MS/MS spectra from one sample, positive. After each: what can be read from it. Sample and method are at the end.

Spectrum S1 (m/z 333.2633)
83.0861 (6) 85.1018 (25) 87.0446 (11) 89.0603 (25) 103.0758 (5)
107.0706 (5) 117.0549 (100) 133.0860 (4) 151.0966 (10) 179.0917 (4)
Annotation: C18H37O5+; most likely C18H36O5 as [M+H]+. No structure assigned. (p = 0.92). It comes off at 11.0 min.

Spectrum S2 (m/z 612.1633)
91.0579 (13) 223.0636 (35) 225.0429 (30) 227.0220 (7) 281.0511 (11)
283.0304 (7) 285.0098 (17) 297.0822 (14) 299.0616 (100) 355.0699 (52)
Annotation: Unassigned. It comes off at 12.2 min.

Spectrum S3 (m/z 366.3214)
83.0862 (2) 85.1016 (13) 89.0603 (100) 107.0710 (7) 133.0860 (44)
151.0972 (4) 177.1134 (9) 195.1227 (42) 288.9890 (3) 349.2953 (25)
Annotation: C19H44NO5+; most likely C19H40O5 as [M+NH4]+. No structure assigned. Class: Organooxygen compounds. (p = 0.99). It comes off at 12.1 min.
Structure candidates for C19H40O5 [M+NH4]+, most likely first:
  2-[2-[2-(2-undecoxyethoxy)ethoxy]ethoxy]ethanol, CCCCCCCCCCCOCCOCCOCCOCCO 49%
  none of these 51%

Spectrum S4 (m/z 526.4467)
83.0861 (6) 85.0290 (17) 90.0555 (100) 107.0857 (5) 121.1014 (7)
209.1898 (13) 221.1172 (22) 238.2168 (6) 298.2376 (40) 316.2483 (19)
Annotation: C31H60NO5+; most likely C31H59NO5 as [M+H]+. No structure assigned. Class: Carboxylic acids and derivatives. (p = 0.96). It comes off at 11.5 min.

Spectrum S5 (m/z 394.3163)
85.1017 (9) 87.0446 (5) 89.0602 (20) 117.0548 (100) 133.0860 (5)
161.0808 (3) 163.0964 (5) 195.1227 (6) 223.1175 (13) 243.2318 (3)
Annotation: C20H44NO6+; most likely C20H40O6 as [M+NH4]+. No structure assigned. Class: Carboxylic acids and derivatives. (p = 0.99). It comes off at 10.9 min.
Structure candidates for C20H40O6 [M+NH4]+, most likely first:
  CCCCCCCCCCCOCCOCCOCCOCC(=O)OC (in silico) 12%
  none of these 88%

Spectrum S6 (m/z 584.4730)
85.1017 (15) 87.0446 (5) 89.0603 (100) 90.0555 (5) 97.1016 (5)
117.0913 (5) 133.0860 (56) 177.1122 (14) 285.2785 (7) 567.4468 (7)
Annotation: Composition C30H66NO9+; not identified further. Class: Organooxygen compounds. (p = 1.00). It comes off at 11.3 min.

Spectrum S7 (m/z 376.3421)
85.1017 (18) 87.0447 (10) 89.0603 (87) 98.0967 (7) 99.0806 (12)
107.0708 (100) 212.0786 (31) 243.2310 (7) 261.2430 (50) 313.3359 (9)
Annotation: Best ion formula, uncertain: C21H46NO4+. This ion alone may not settle the call. (p = 0.83). It comes off at 11.3 min.

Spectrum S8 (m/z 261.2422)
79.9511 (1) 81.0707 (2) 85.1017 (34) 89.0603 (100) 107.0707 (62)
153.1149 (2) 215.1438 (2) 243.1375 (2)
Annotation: Composition C15H33O3+; not identified further. Class: Organooxygen compounds. (p = 1.00). It comes off at 11.6 min.

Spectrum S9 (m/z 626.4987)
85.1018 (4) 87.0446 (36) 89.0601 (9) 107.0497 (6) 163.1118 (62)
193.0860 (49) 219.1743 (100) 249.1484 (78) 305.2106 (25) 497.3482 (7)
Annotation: C36H68NO7+; most likely C36H64O7 as [M+NH4]+. No structure assigned. Class: Fatty Acyls. (p = 0.97). It comes off at 12.0 min.
Structure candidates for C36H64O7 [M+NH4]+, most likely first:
  CCCCCCCCCCCOCCOCCOCCOCCOC(=O)CCc1cc(C(C)(C)C)c(O)c(C(C)(C)C)c1 (in silico) 15%
  none of these 85%

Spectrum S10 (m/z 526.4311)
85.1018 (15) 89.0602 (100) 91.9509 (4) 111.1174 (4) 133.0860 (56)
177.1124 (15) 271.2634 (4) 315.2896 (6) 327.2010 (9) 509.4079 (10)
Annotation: C27H60NO8+; most likely C27H56O8 as [M+NH4]+. No structure assigned. Class: Organooxygen compounds. (p = 0.95). It comes off at 12.0 min.
Structure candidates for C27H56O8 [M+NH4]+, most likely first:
  CCCCCCCCCCCCCOCCOCCOCCOCCOCCOCCOCCO 19%
  CCCCCCCCCCCC(C)OCCOCCOCCOCCOCCOCCOCCO (in silico) 10%
  none of these 71%

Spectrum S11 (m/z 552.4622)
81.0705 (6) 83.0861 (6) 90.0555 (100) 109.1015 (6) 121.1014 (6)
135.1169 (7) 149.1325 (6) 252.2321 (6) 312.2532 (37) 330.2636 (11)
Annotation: C33H62NO5+; most likely C33H61NO5 as [M+H]+. No structure assigned. Class: Carboxylic acids and derivatives. (p = 0.99). It comes off at 11.6 min.
Structure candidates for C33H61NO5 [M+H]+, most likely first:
  COC(=O)CNC(=O)CC(CCCCCCCCCC(C)C)OC(=O)CCC=CCCCCCCCC(C)C (in silico) 15%
  none of these 85%

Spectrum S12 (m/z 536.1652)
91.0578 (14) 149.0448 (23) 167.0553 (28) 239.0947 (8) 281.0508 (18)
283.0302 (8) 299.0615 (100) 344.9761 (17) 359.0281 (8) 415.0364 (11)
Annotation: No annotation. It comes off at 11.7 min.

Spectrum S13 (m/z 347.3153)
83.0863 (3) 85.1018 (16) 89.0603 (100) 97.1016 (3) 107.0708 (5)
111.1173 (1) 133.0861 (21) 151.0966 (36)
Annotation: Composition C20H43O4+; not identified further. Class: Organooxygen compounds. (p = 1.00). It comes off at 11.3 min.

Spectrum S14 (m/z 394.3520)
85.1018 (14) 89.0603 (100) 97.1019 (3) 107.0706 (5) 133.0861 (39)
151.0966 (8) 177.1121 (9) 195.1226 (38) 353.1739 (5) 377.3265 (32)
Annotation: C21H48NO5+; most likely C21H44O5 as [M+NH4]+. No structure assigned. Class: Organooxygen compounds. (p = 0.94). It comes off at 11.9 min.
Structure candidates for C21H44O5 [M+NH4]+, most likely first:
  2-[2-[2-(2-tridecoxyethoxy)ethoxy]ethoxy]ethanol, CCCCCCCCCCCCCOCCOCCOCCOCCO 13%
  2-[2-[2-(2-tridecan-7-yloxyethoxy)ethoxy]ethoxy]ethanol, CCCCCCC(CCCCCC)OCCOCCOCCOCCO 6%
  CCCCCCCCCCCC(C)OCCOCCOCCOCCO (in silico) 4%
  none of these 77%

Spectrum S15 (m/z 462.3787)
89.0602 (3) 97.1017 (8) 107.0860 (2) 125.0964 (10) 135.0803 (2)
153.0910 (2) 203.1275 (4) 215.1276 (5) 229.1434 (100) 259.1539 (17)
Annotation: C25H52NO6+; most likely C25H48O6 as [M+NH4]+. No structure assigned. Class: Fatty Acyls. (p = 0.96). It comes off at 11.5 min.

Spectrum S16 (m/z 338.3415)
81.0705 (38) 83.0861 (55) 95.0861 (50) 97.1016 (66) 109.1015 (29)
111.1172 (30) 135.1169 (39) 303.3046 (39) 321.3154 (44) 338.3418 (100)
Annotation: Composition C22H44NO+; not identified further. Class: Fatty Acyls. (p = 1.00). It comes off at 11.5 min.

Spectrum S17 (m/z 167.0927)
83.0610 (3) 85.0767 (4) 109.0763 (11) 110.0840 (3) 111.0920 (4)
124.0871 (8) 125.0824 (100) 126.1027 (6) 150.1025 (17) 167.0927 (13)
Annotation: C7H11N4O+; most likely C7H10N4O as [M+H]+. No structure assigned. Class: Organonitrogen compounds. (p = 0.93). It comes off at 11.6 min.
Structure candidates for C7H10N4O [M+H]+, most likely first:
  CC(=O)Nc1nc(C)nc(C)n1 (in silico) 6%
  CC(=O)Nc1nnc(C)c(C)n1 (in silico) 5%
  N-[6-(methylamino)pyrimidin-4-yl]acetamide, CNc1cc(NC(C)=O)ncn1 4%
  none of these 85%

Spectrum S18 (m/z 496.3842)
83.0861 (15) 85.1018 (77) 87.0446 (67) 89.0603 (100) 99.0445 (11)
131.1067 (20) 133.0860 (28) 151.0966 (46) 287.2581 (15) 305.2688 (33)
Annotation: C25H54NO8+; most likely C25H50O8 as [M+NH4]+. No structure assigned. (p = 0.96). It comes off at 11.0 min.

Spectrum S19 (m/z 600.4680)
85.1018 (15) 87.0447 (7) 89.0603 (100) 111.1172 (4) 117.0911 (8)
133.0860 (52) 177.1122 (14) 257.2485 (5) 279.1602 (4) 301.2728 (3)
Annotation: Composition C30H66NO10+; not identified further. Class: Organooxygen compounds. (p = 1.00). It comes off at 11.6 min.

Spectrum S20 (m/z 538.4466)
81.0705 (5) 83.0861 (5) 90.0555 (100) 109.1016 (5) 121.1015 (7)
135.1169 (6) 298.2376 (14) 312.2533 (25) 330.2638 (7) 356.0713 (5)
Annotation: C32H60NO5+; most likely C32H59NO5 as [M+H]+. No structure assigned. Class: Carboxylic acids and derivatives. (p = 0.97). It comes off at 11.2 min.

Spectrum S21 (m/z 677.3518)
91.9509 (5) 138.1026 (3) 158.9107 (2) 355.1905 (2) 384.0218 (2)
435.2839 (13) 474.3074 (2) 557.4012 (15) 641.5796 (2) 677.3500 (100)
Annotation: No annotation. It comes off at 12.1 min.

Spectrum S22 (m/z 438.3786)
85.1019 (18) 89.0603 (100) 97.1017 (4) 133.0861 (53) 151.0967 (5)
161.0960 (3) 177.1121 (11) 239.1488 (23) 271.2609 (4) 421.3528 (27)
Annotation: C23H52NO6+; most likely C23H48O6 as [M+NH4]+. No structure assigned. Class: Organooxygen compounds. (p = 0.98). It comes off at 11.9 min.
Structure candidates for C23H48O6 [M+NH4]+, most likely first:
  2-[2-[2-[2-(2-tridecoxyethoxy)ethoxy]ethoxy]ethoxy]ethanol, CCCCCCCCCCCCCOCCOCCOCCOCCOCCO 30%
  none of these 70%

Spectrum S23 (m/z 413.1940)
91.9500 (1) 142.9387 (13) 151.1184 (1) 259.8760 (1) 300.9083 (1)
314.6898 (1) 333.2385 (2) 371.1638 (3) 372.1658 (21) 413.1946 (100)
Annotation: Unassigned. It comes off at 11.7 min.

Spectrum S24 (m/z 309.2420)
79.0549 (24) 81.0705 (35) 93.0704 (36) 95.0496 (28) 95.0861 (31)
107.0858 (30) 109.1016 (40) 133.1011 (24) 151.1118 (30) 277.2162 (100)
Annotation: Composition C19H33O3+; not identified further. Class: Fatty Acyls. (p = 1.00). It comes off at 10.9 min.

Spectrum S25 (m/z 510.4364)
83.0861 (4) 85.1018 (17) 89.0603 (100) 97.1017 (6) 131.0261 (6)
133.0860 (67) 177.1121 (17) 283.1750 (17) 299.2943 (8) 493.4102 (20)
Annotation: C27H60NO7+; most likely C27H56O7 as [M+NH4]+. No structure assigned. Class: Organooxygen compounds. (p = 0.98). It comes off at 11.5 min.
Structure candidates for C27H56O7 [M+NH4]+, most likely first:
  CCCCCCCCCCCCCCCOCCOCCOCCOCCOCCOCCO 50%
  none of these 50%

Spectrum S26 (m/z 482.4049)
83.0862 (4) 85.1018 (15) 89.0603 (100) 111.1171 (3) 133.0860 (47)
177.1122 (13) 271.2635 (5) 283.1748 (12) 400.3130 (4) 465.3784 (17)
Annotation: C25H56NO7+; most likely C25H52O7 as [M+NH4]+. No structure assigned. Class: Organooxygen compounds. (p = 0.98). It comes off at 11.9 min.
Structure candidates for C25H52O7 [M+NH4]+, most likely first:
  CCCCCCCCCCCCCOCCOCCOCCOCCOCCOCCO 30%
  CC(C)CCCCCCCCCCOCCOCCOCCOCCOCCOCCO 9%
  none of these 61%

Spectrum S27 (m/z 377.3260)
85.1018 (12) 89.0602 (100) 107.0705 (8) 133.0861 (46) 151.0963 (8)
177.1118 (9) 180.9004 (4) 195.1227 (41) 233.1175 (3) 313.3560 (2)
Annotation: C21H45O5+; most likely C21H44O5 as [M+H]+. No structure assigned. Class: Organooxygen compounds. (p = 0.98). It comes off at 11.1 min.
Structure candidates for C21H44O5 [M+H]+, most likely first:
  2-[2-[2-(2-tridecoxyethoxy)ethoxy]ethoxy]ethanol, CCCCCCCCCCCCCOCCOCCOCCOCCO 43%
  2-[2-[2-[2-(11-methyldodecoxy)ethoxy]ethoxy]ethoxy]ethanol, CC(C)CCCCCCCCCCOCCOCCOCCOCCO 5%
  none of these 52%

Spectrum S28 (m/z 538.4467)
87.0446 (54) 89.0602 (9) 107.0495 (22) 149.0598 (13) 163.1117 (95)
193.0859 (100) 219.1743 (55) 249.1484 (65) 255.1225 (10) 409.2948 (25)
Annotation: C32H60NO5+; most likely C32H56O5 as [M+NH4]+. No structure assigned. Class: Fatty Acyls. (p = 0.99). It comes off at 12.2 min.
Structure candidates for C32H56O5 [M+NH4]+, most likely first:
  CCCCCCCCCCCOCCOCCOC(=O)CCc1cc(C(C)(C)C)c(O)c(C(C)(C)C)c1 (in silico) 17%
  none of these 83%

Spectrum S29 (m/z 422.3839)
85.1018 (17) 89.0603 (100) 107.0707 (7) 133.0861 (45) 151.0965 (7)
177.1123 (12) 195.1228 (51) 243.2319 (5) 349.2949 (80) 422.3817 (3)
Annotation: C23H52NO5+; most likely C23H48O5 as [M+NH4]+. No structure assigned. Class: Organooxygen compounds. (p = 0.94). It comes off at 11.4 min.
Structure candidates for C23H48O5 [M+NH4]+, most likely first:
  2-[2-[2-(2-pentadecoxyethoxy)ethoxy]ethoxy]ethanol, CCCCCCCCCCCCCCCOCCOCCOCCOCCO 52%
  none of these 48%

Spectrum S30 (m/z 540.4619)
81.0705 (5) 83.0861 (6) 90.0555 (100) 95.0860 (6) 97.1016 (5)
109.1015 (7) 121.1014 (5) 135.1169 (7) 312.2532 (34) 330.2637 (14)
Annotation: C32H62NO5+; most likely C32H61NO5 as [M+H]+. No structure assigned. Class: Carboxylic acids and derivatives. (p = 0.99). It comes off at 11.8 min.

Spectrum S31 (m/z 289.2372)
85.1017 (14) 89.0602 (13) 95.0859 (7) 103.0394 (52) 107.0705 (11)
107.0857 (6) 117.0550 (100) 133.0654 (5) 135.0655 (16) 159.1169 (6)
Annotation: C16H33O4+; most likely C16H32O4 as [M+H]+. No structure assigned. (p = 0.94). It comes off at 11.0 min.

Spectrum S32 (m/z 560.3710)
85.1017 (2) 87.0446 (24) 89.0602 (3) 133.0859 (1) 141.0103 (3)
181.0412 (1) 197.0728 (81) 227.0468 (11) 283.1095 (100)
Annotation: Unknown. It comes off at 11.8 min.

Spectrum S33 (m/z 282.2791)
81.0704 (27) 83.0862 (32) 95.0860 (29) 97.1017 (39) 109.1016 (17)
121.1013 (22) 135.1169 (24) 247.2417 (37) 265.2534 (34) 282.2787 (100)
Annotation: Composition C18H36NO+; not identified further. Class: Fatty Acyls. Possibly formed in the source. (p = 1.00). It comes off at 11.2 min.

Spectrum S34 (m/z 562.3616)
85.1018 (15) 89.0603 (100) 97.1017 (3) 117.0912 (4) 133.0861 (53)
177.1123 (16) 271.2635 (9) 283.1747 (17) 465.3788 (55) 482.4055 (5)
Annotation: C25H56NO10S+; most likely C25H52O10S as [M+NH4]+. No structure assigned. Class: Organic sulfuric acids and derivatives. (p = 0.92). It comes off at 12.0 min.
Structure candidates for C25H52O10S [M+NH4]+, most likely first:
  CCCCCCCCCCCCCOCCOCCOCCOCCOCCOCCOS(=O)(=O)O 47%
  none of these 53%

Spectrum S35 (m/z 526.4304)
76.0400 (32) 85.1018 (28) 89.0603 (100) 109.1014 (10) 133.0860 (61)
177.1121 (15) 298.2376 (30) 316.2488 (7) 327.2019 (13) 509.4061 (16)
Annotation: Composition C27H60NO8+; not identified further. Class: Organooxygen compounds. (p = 0.98). It comes off at 10.8 min.

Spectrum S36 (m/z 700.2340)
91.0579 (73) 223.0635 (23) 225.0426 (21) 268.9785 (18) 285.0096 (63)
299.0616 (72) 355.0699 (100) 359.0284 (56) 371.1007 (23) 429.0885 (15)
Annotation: No annotation. It comes off at 12.4 min.

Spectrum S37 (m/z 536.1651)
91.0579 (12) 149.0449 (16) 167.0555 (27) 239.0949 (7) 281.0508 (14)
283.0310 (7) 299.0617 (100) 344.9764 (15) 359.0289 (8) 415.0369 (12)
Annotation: No annotation. It comes off at 11.8 min.

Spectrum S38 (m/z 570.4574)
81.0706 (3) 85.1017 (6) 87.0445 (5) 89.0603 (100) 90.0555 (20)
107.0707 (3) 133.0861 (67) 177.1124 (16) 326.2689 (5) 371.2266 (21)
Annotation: Composition C29H64NO9+; not identified further. Class: Organooxygen compounds. (p = 0.97). It comes off at 11.0 min.

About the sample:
Source given for the study: environmental samples
Instrument: Q Exactive
Preparation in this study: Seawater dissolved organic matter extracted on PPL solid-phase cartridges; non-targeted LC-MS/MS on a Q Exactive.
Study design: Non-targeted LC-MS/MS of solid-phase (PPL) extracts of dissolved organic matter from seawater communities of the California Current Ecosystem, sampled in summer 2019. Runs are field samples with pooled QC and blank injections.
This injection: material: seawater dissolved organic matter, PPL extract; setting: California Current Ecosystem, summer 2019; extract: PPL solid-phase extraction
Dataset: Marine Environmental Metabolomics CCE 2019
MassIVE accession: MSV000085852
